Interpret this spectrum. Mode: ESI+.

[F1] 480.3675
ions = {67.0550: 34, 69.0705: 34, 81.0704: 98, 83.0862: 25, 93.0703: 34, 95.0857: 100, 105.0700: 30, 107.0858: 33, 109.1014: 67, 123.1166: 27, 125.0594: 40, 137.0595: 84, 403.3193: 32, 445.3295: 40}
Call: Formula only (level 4): ion C28H50NO5+; adduct uncertain. CE 27.5.
Peak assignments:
- m/z 445.3295 C28H45O4+ loss of H2O + NH3
- m/z 403.3193 C26H43O3+ loss of C2H7NO2
- m/z 137.0595 C8H9O2+
- m/z 125.0594 C7H9O2+
- m/z 123.1166 C9H15+
- m/z 109.1014 C8H13+
- m/z 107.0858 C8H11+
- m/z 105.0700 C8H9+
- m/z 95.0857 C7H11+
- m/z 93.0703 C7H9+
- m/z 83.0862 C6H11+
- m/z 81.0704 C6H9+
- m/z 69.0705 C5H9+
- m/z 67.0550 C5H7+

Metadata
Source given for the study: Cercis glabra
Mass spectrometer: Q Exactive
Study: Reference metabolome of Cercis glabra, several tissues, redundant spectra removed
